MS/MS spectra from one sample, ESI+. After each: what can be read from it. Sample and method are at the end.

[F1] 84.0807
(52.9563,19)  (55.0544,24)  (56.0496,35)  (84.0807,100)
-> C5H10N+; most likely C5H9N as [M+H]+. No structure assigned. tR 565 s.
Candidates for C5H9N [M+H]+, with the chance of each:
- 2-methyl-1-azabicyclo[1.1.1]pentane, CC1C2CN1C2, p=0.28
- 1,2,3,6-Tetrahydropyridine, C1=CCNCC1, p=0.10
- 2-Methylbutyronitrile, CCC(C)C#N, p=0.07
- other, p=0.55
Peak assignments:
- 55.0544: C4H7+ (CH3N lost)
- 56.0496: C3H6N+ (C2H4 lost)
- 84.0807: C5H10N+ (precursor)

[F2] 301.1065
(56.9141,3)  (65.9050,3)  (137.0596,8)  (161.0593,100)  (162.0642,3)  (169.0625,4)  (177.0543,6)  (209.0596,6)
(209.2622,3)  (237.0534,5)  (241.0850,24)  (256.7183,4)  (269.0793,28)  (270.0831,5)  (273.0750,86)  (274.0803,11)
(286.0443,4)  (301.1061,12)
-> The ion is C17H17O5+. tR 576 s.
Peak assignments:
- 137.0596: C8H9O2+
- 161.0593: C10H9O2+
- 177.0543: C10H9O3+
- 209.0596: C14H9O2+ (C3H8O3 lost)
- 237.0534: C15H9O3+ (C2H8O2 lost)
- 241.0850: C15H13O3+ (C2H4O2 lost)
- 273.0750: C15H13O5+ (C2H4 lost)
- 301.1061: C17H17O5+ (precursor)

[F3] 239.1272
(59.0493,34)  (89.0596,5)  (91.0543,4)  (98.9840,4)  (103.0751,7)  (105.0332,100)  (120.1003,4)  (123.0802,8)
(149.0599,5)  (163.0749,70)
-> C13H19O4+; most likely C13H18O4 as [M+H]+. No structure assigned. tR 590 s.
Candidates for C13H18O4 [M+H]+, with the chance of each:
- 2-[2-(2-methoxyethoxy)ethoxy]-1-phenylethanone, COCCOCCOCC(=O)c1ccccc1, p=0.14
- 1-(2-hydroxypropoxy)propan-2-yl benzoate, CC(O)COCC(C)OC(=O)c1ccccc1, p=0.09
- other, p=0.77
Peak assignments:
- 59.0493: C3H7O+
- 89.0596: C4H9O2+
- 91.0543: C7H7+
- 103.0751: C5H11O2+
- 105.0332: C7H5O+
- 123.0802: C8H11O+
- 149.0599: C9H9O2+ (C4H10O2 lost)
- 163.0749: C10H11O2+ (C3H8O2 lost)

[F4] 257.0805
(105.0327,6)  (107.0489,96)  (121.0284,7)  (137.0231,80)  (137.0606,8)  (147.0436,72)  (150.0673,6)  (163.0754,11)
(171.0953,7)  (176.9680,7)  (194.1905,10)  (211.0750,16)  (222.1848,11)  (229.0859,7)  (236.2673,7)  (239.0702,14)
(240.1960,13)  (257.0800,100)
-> C15H13O4+; most likely C15H12O4 as [M+H]+. No structure assigned. tR 600 s.
Peak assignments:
- 105.0327: C7H5O+
- 107.0489: C7H7O+
- 121.0284: C7H5O2+
- 137.0231: C7H5O3+
- 147.0436: C9H7O2+
- 211.0750: C14H11O2+ (CH2O2 lost)
- 229.0859: C14H13O3+ (CO lost)
- 239.0702: C15H11O3+ (H2O lost)
- 257.0800: C15H13O4+ (precursor)

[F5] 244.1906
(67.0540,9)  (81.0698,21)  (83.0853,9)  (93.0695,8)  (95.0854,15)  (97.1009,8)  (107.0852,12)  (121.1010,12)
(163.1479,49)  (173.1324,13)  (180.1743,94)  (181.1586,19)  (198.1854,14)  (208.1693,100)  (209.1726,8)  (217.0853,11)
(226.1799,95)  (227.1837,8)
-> C13H26NO3+; most likely C13H25NO3 as [M+H]+. No structure assigned. Likely class: Fatty Acyls. tR 605 s.
Candidates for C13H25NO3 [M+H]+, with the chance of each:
- 13-amino-13-oxotridecanoic acid, NC(=O)CCCCCCCCCCCC(=O)O (in silico), p=0.21
- other, p=0.79
Peak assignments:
- 67.0540: C5H7+
- 81.0698: C6H9+
- 83.0853: C6H11+
- 93.0695: C7H9+
- 95.0854: C7H11+
- 97.1009: C7H13+
- 107.0852: C8H11+
- 121.1010: C9H13+
- 163.1479: C12H19+ (CH7NO3 lost)
- 173.1324: C13H17+ (H9NO3 lost)
- 180.1743: C12H22N+ (CH2O2 + H2O lost)
- 181.1586: C12H21O+ (CH5NO2 lost)
- 198.1854: C12H24NO+ (CH2O2 lost)
- 208.1693: C13H22NO+ (2 H2O lost)
- 226.1799: C13H24NO2+ (H2O lost)

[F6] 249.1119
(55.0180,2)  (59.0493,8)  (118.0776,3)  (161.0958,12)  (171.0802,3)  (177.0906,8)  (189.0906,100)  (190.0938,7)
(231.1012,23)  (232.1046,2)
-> C14H17O4+; most likely C14H16O4 as [M+H]+. No structure assigned. tR 612 s.
Candidates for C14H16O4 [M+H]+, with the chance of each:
- 3-(7-hydroxy-2,2-dimethylchromen-6-yl)propanoic acid, CC1(C)C=Cc2cc(CCC(=O)O)c(O)cc2O1, p=0.14
- CC1(C)C=Cc2c(ccc(CCC(=O)O)c2O)O1 (in silico), p=0.08
- 7-Hydroxy-6-(methoxyacetyl)-2,2-dimethyl-2H-1-benzopyran, COCC(=O)c1cc2c(cc1O)OC(C)(C)C=C2, p=0.04
- other, p=0.74
Peak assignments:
- 59.0493: C3H7O+
- 161.0958: C11H13O+ (C3H4O3 lost)
- 177.0906: C11H13O2+ (C3H4O2 lost)
- 189.0906: C12H13O2+ (C2H4O2 lost)
- 231.1012: C14H15O3+ (H2O lost)

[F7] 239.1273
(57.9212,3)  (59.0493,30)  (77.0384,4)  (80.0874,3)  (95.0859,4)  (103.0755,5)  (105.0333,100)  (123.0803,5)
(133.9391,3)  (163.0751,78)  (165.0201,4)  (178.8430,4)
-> C13H19O4+; most likely C13H18O4 as [M+H]+. No structure assigned. tR 615 s.
Candidates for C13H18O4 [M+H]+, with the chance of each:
- 2-[2-(2-methoxyethoxy)ethoxy]-1-phenylethanone, COCCOCCOCC(=O)c1ccccc1, p=0.14
- 1-(2-hydroxypropoxy)propan-2-yl benzoate, CC(O)COCC(C)OC(=O)c1ccccc1, p=0.09
- other, p=0.77
Peak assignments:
- 59.0493: C3H7O+
- 95.0859: C7H11+
- 103.0755: C5H11O2+
- 105.0333: C7H5O+
- 123.0803: C8H11O+
- 163.0751: C10H11O2+ (C3H8O2 lost)

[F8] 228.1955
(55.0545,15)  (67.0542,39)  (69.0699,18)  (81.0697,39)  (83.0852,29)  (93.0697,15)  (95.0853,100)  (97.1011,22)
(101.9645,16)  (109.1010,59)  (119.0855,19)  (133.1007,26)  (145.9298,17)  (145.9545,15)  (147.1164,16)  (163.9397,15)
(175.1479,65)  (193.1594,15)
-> The ion is C13H26NO2+. Likely class: Fatty Acyls. tR 615 s.
Peak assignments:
- 55.0545: C4H7+
- 67.0542: C5H7+
- 69.0699: C5H9+
- 81.0697: C6H9+
- 83.0852: C6H11+
- 93.0697: C7H9+
- 95.0853: C7H11+
- 97.1011: C7H13+
- 109.1010: C8H13+
- 119.0855: C9H11+
- 133.1007: C10H13+ (C3H13NO2 lost)
- 147.1164: C11H15+ (C2H11NO2 lost)
- 175.1479: C13H19+ (2 H2O + NH3 lost)
- 193.1594: C13H21O+ (H2O + NH3 lost)

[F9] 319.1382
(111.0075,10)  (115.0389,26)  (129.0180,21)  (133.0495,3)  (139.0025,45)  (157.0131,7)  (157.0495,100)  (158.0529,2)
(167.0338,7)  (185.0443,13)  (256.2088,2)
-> Putatively Acetyltriethyl citrate (C14H22O8, [M+H]+): CCOC(=O)CC(CC(=O)OCC)(OC(C)=O)C(=O)OCC. Compound class: Carboxylic acids and derivatives. tR 623 s.
Peak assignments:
- 111.0075: C5H3O3+
- 115.0389: C5H7O3+
- 129.0180: C5H5O4+
- 133.0495: C5H9O4+
- 157.0131: C6H5O5+
- 157.0495: C7H9O4+
- 167.0338: C8H7O4+
- 185.0443: C8H9O5+

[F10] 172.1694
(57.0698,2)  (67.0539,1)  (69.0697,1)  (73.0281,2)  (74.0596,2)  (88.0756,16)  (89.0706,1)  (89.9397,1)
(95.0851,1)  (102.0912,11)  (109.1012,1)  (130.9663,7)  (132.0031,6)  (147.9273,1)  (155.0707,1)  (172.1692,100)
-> C10H22NO+; most likely C10H21NO as [M+H]+. No structure assigned. tR 628 s.
Candidates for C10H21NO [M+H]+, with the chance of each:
- Decanamide, CCCCCCCCCC(N)=O, p=0.23
- other, p=0.77
Peak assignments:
- 57.0698: C4H9+
- 67.0539: C5H7+
- 69.0697: C5H9+
- 74.0596: C3H8NO+ (C7H14 lost)
- 88.0756: C4H10NO+ (C6H12 lost)
- 95.0851: C7H11+ (C3H11NO lost)
- 102.0912: C5H12NO+ (C5H10 lost)
- 109.1012: C8H13+ (C2H9NO lost)
- 172.1692: C10H22NO+ (precursor)

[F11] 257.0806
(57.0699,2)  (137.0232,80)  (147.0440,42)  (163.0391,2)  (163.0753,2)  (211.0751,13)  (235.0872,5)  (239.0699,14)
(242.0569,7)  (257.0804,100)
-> Putatively isoliquiritigenin (C15H12O4, [M+H]+): O=C(C=Cc1ccc(O)cc1)c1ccc(O)cc1O The spectrum does not separate it from Liquiritigenin (O=C1CC(c2ccc(O)cc2)Oc2cc(O)ccc21). Belongs to Linear 1,3-diarylpropanoids. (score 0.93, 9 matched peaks). tR 634 s.
Peak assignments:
- 137.0232: C7H5O3+
- 147.0440: C9H7O2+
- 163.0391: C9H7O3+ (C6H6O lost)
- 211.0751: C14H11O2+ (CH2O2 lost)
- 239.0699: C15H11O3+ (H2O lost)
- 257.0804: C15H13O4+ (precursor)

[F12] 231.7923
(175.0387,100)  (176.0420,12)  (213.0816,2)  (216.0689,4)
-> Unknown. tR 640 s.

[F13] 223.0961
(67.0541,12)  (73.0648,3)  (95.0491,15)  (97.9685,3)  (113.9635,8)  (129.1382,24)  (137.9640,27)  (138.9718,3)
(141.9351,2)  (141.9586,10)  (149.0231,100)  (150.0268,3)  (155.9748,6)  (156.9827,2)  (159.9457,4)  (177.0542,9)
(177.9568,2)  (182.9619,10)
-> Diethyl phthalate, CCOC(=O)c1ccccc1C(=O)OCC or a close isomer (C12H14O4, [M+H]+). Likely class: Benzene and substituted derivatives. tR 701 s.
Candidates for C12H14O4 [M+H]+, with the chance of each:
- Diethyl phthalate, CCOC(=O)c1ccccc1C(=O)OCC, p=0.47
- other, p=0.53
Peak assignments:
- 67.0541: C5H7+
- 95.0491: C6H7O+
- 149.0231: C8H5O3+ (C4H10O lost)
- 177.0542: C10H9O3+ (C2H6O lost)

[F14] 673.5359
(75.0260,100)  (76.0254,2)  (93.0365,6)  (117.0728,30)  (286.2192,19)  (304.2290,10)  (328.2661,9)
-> Unknown. tR 733 s.

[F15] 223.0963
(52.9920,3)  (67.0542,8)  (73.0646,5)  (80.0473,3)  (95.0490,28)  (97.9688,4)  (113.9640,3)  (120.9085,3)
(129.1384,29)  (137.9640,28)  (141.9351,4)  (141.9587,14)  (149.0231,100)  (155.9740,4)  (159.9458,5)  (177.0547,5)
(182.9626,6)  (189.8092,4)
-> Diethyl phthalate, CCOC(=O)c1ccccc1C(=O)OCC or a close isomer (C12H14O4, [M+H]+). Likely class: Benzene and substituted derivatives. tR 738 s.
Candidates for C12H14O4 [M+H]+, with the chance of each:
- Diethyl phthalate, CCOC(=O)c1ccccc1C(=O)OCC, p=0.47
- other, p=0.53
Peak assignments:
- 67.0542: C5H7+
- 73.0646: C4H9O+
- 95.0490: C6H7O+
- 149.0231: C8H5O3+ (C4H10O lost)
- 177.0547: C10H9O3+ (C2H6O lost)

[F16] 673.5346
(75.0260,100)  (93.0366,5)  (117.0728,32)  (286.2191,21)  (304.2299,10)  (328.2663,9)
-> No annotation. tR 808 s.

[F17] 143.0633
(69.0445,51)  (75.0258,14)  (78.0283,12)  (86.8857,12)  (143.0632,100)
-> C6H11N2S+; most likely C6H10N2S as [M+H]+. No structure assigned. tR 813 s.
Candidates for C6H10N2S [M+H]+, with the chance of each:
- 2-pyrazol-1-ylpropane-2-thiol, CC(C)(S)n1cccn1, p=0.08
- 1-imidazol-1-ylpropane-2-thiol, CC(S)Cn1ccnc1, p=0.05
- 2-imidazol-1-ylpropane-2-thiol, CC(C)(S)n1ccnc1, p=0.04
- other, p=0.83
Peak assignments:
- 69.0445: C3H5N2+ (C3H6S lost)
- 75.0258: C3H7S+ (C3H4N2 lost)
- 143.0632: C6H11N2S+ (precursor)

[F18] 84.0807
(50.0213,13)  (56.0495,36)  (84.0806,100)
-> The ion is C5H10N+. tR 878 s.
Peak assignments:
- 56.0495: C3H6N+ (C2H4 lost)
- 84.0806: C5H10N+ (precursor)

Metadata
Listed for the study as a whole: Aspergillaceae sp., Meruliaceae sp.
Acquired on: Q Exactive Plus
Material: surface swab of wetted wood coupon (microbial growth)
Extract: ethanol swab extract
Method: reverse phase LC-MS/MS, Q Exactive Plus
Study: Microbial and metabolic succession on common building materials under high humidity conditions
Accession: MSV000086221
